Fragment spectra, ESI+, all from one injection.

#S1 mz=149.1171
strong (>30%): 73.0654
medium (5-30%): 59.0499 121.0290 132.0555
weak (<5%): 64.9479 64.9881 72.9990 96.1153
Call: C7H17O3+; most likely C7H16O3 as [M+H]+. No structure assigned. Class: Organooxygen compounds. Confidence 0.98. RT = 889 s Collision energy 35.
Peak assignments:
- 59.0499 = C3H7O+
- 73.0654 = C4H9O+
Structure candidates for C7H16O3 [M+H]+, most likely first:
- 21% 1-(1-methoxypropan-2-yloxy)propan-2-ol, COCC(C)OCC(C)O
- 3% 2-(2-methoxypropoxy)propan-1-ol, COC(C)COC(C)CO
- 76% not listed

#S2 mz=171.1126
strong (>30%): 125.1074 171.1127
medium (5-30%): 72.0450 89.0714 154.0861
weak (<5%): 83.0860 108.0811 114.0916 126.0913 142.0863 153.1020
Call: Ion formula C8H15N2O2+; adduct and structure open. Confidence 0.99. RT = 903 s Collision energy 35.
Peak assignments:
- 72.0450 = C3H6NO+
- 83.0860 = C6H11+
- 89.0714 = C3H9N2O+
- 108.0811 = C7H10N+
- 114.0916 = C6H12NO+
- 125.1074 = C7H13N2+
- 126.0913 = C7H12NO+
- 142.0863 = C7H12NO2+
- 153.1020 = C8H13N2O+
- 154.0861 = C8H12NO2+
- 171.1127 = precursor
Structure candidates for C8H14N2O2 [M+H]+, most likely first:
- 10% 1,5-diazecane-2,6-dione, O=C1CCCCNC(=O)CCN1
- 90% not listed

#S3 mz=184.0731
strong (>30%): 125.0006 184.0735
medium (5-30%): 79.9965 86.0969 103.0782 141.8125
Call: Ion formula C5H15NO4P+; adduct and structure open. Class: Organic phosphoric acids and derivatives. Confidence 0.92. RT = 906 s Collision energy 35.
Peak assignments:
- 86.0969 = C5H12N+
- 125.0006 = C2H6O4P+
- 184.0735 = precursor

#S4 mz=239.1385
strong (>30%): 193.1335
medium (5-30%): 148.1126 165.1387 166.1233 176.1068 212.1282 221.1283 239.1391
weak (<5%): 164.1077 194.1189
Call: Ion formula C12H19N2O3+; adduct and structure open. Class: Carboxylic acids and derivatives. Confidence 0.98. RT = 913 s Collision energy 35.
Peak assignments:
- 148.1126 = C10H14N+
- 164.1077 = C10H14NO+
- 165.1387 = C10H17N2+
- 166.1233 = C10H16NO+
- 176.1068 = C11H14NO+
- 193.1335 = C11H17N2O+
- 212.1282 = C11H18NO3+
- 221.1283 = C12H17N2O2+
- 239.1391 = precursor
Structure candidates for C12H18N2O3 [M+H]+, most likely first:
- 4% O=C(O)C1C2CNCC(C2)C2CCCC(=O)N21
- 4% 2-amino-6-(2-formyl-5-methylpyrrol-1-yl)hexanoic acid, Cc1ccc(C=O)n1CCCCC(N)C(=O)O (in silico)
- 3% O=C(O)C1CC2(CN1)CC1(CCCC1)NC2=O
- 89% not listed

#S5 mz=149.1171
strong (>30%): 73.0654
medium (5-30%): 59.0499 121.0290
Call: C7H17O3+; most likely C7H16O3 as [M+H]+. No structure assigned. Confidence 0.98. RT = 913 s Collision energy 35.
Peak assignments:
- 59.0499 = C3H7O+
- 73.0654 = C4H9O+
Structure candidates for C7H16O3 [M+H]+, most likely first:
- 21% 1-(1-methoxypropan-2-yloxy)propan-2-ol, COCC(C)OCC(C)O
- 3% 2-(2-methoxypropoxy)propan-1-ol, COC(C)COC(C)CO
- 76% not listed

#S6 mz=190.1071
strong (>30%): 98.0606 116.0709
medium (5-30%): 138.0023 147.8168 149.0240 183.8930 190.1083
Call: Ion formula C8H16NO4+; adduct and structure open. Confidence 1.00. RT = 920 s Collision energy 35.
Peak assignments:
- 98.0606 = C5H8NO+
- 116.0709 = C5H10NO2+
- 190.1083 = precursor

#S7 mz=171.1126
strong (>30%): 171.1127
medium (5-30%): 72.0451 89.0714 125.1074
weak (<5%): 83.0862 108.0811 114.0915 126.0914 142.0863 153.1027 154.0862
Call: Ion formula C8H15N2O2+; adduct and structure open. Confidence 0.99. RT = 927 s Collision energy 35.
Peak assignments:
- 72.0451 = C3H6NO+
- 83.0862 = C6H11+
- 89.0714 = C3H9N2O+
- 108.0811 = C7H10N+
- 114.0915 = C6H12NO+
- 125.1074 = C7H13N2+
- 126.0914 = C7H12NO+
- 142.0863 = C7H12NO2+
- 153.1027 = C8H13N2O+
- 154.0862 = C8H12NO2+
- 171.1127 = precursor
Structure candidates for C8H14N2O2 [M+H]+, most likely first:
- 10% 1,5-diazecane-2,6-dione, O=C1CCCCNC(=O)CCN1
- 90% not listed

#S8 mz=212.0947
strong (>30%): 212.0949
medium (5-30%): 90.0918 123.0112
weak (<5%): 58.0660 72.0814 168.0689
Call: Ion formula C7H18NO4S+; adduct and structure open. Class: Organic sulfonic acids and derivatives. Confidence 1.00. RT = 934 s Collision energy 35.
Peak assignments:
- 58.0660 = C3H8N+
- 72.0814 = C4H10N+
- 90.0918 = C4H12NO+
- 123.0112 = C3H7O3S+
- 168.0689 = C5H14NO3S+
- 212.0949 = precursor

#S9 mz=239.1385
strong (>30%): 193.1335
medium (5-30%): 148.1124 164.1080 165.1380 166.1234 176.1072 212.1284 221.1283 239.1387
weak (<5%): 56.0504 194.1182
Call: Ion formula C12H19N2O3+; adduct and structure open. Confidence 0.98. RT = 938 s Collision energy 35.
Peak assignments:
- 56.0504 = C3H6N+
- 148.1124 = C10H14N+
- 164.1080 = C10H14NO+
- 165.1380 = C10H17N2+
- 166.1234 = C10H16NO+
- 176.1072 = C11H14NO+
- 193.1335 = C11H17N2O+
- 194.1182 = C11H16NO2+
- 212.1284 = C11H18NO3+
- 221.1283 = C12H17N2O2+
- 239.1387 = precursor
Structure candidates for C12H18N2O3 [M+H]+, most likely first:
- 4% O=C(O)C1C2CNCC(C2)C2CCCC(=O)N21
- 4% 2-amino-6-(2-formyl-5-methylpyrrol-1-yl)hexanoic acid, Cc1ccc(C=O)n1CCCCC(N)C(=O)O (in silico)
- 3% O=C(O)C1CC2(CN1)CC1(CCCC1)NC2=O
- 89% not listed

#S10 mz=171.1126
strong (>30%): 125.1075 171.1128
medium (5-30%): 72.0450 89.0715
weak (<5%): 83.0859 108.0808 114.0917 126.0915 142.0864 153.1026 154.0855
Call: Ion formula C8H15N2O2+; adduct and structure open. Confidence 0.99. RT = 952 s Collision energy 35.
Peak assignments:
- 72.0450 = C3H6NO+
- 83.0859 = C6H11+
- 89.0715 = C3H9N2O+
- 108.0808 = C7H10N+
- 114.0917 = C6H12NO+
- 125.1075 = C7H13N2+
- 126.0915 = C7H12NO+
- 142.0864 = C7H12NO2+
- 153.1026 = C8H13N2O+
- 154.0855 = C8H12NO2+
- 171.1128 = precursor
Structure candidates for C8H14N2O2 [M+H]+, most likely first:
- 10% 1,5-diazecane-2,6-dione, O=C1CCCCNC(=O)CCN1
- 90% not listed

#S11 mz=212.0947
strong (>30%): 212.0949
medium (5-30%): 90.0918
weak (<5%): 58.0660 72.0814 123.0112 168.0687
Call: Ion formula C7H18NO4S+; adduct and structure open. Class: Organic sulfonic acids and derivatives. Confidence 1.00. RT = 959 s Collision energy 35.
Peak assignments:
- 58.0660 = C3H8N+
- 72.0814 = C4H10N+
- 90.0918 = C4H12NO+
- 123.0112 = C3H7O3S+
- 168.0687 = C5H14NO3S+
- 212.0949 = precursor

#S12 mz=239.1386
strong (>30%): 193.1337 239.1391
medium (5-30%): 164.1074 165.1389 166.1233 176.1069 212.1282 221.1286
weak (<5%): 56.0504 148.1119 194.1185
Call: Ion formula C12H19N2O3+; adduct and structure open. Class: Carboxylic acids and derivatives. Confidence 0.98. RT = 962 s Collision energy 35.
Peak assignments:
- 56.0504 = C3H6N+
- 148.1119 = C10H14N+
- 164.1074 = C10H14NO+
- 165.1389 = C10H17N2+
- 166.1233 = C10H16NO+
- 176.1069 = C11H14NO+
- 193.1337 = C11H17N2O+
- 212.1282 = C11H18NO3+
- 221.1286 = C12H17N2O2+
- 239.1391 = precursor
Structure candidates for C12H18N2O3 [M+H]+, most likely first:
- 4% O=C(O)C1C2CNCC(C2)C2CCCC(=O)N21
- 4% 2-amino-6-(2-formyl-5-methylpyrrol-1-yl)hexanoic acid, Cc1ccc(C=O)n1CCCCC(N)C(=O)O (in silico)
- 3% O=C(O)C1CC2(CN1)CC1(CCCC1)NC2=O
- 89% not listed

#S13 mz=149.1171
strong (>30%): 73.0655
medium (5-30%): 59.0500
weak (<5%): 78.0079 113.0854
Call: Ion formula C7H17O3+; adduct and structure open. Class: Organooxygen compounds. Confidence 0.99. RT = 962 s Collision energy 35.
Peak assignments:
- 59.0500 = C3H7O+
- 73.0655 = C4H9O+

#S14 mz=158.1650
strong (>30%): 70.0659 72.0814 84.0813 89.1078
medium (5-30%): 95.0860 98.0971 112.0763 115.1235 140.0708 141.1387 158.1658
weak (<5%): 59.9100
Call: C8H20N3+; most likely C8H19N3 as [M+H]+. No structure assigned. Confidence 0.96. RT = 966 s Collision energy 35.
Peak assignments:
- 70.0659 = C4H8N+
- 72.0814 = C4H10N+
- 84.0813 = C5H10N+
- 89.1078 = C4H13N2+
- 98.0971 = C6H12N+
- 115.1235 = C6H15N2+
- 141.1387 = C8H17N2+
- 158.1658 = precursor
Structure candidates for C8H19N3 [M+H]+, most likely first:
- 15% NCC=CCNCCCCN (in silico)
- 3% CNCCCNCC=CCN (in silico)
- 82% not listed

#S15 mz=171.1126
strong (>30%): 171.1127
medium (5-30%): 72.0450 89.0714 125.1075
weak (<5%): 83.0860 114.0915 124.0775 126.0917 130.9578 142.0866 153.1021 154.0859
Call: Ion formula C8H15N2O2+; adduct and structure open. Confidence 0.99. RT = 977 s Collision energy 35.
Peak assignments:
- 72.0450 = C3H6NO+
- 83.0860 = C6H11+
- 89.0714 = C3H9N2O+
- 114.0915 = C6H12NO+
- 125.1075 = C7H13N2+
- 126.0917 = C7H12NO+
- 142.0866 = C7H12NO2+
- 153.1021 = C8H13N2O+
- 154.0859 = C8H12NO2+
- 171.1127 = precursor
Structure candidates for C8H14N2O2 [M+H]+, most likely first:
- 10% 1,5-diazecane-2,6-dione, O=C1CCCCNC(=O)CCN1
- 90% not listed

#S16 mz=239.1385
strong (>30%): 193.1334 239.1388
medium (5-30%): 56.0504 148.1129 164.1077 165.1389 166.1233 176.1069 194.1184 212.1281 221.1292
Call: Ion formula C12H19N2O3+; adduct and structure open. Class: Carboxylic acids and derivatives. Confidence 0.98. RT = 987 s Collision energy 35.
Peak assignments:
- 56.0504 = C3H6N+
- 148.1129 = C10H14N+
- 164.1077 = C10H14NO+
- 165.1389 = C10H17N2+
- 166.1233 = C10H16NO+
- 176.1069 = C11H14NO+
- 193.1334 = C11H17N2O+
- 194.1184 = C11H16NO2+
- 212.1281 = C11H18NO3+
- 221.1292 = C12H17N2O2+
- 239.1388 = precursor
Structure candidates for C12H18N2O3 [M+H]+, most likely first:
- 4% O=C(O)C1C2CNCC(C2)C2CCCC(=O)N21
- 4% 2-amino-6-(2-formyl-5-methylpyrrol-1-yl)hexanoic acid, Cc1ccc(C=O)n1CCCCC(N)C(=O)O (in silico)
- 3% O=C(O)C1CC2(CN1)CC1(CCCC1)NC2=O
- 89% not listed

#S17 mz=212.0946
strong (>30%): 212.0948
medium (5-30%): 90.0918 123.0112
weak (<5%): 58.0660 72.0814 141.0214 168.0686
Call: Ion formula C7H18NO4S+; adduct and structure open. Confidence 1.00. RT = 998 s Collision energy 35.
Peak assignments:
- 58.0660 = C3H8N+
- 72.0814 = C4H10N+
- 90.0918 = C4H12NO+
- 123.0112 = C3H7O3S+
- 141.0214 = C3H9O4S+
- 168.0686 = C5H14NO3S+
- 212.0948 = precursor

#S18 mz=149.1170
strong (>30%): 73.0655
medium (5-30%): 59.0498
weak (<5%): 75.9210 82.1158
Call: Ion formula C7H17O3+; adduct and structure open. Class: Organooxygen compounds. Confidence 0.99. RT = 1011 s Collision energy 35.
Peak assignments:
- 59.0498 = C3H7O+
- 73.0655 = C4H9O+

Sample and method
Sample origin: Mus musculus
Acquired on: Thermo Q Exactive Orbitrap
Material: fetal brain
Genotype: wild type dam
Treatment: 13C-glucose infusion of dam for 3 hours
Health: normal pregnancy (euglycemic)
Time: embryonic day 18
Run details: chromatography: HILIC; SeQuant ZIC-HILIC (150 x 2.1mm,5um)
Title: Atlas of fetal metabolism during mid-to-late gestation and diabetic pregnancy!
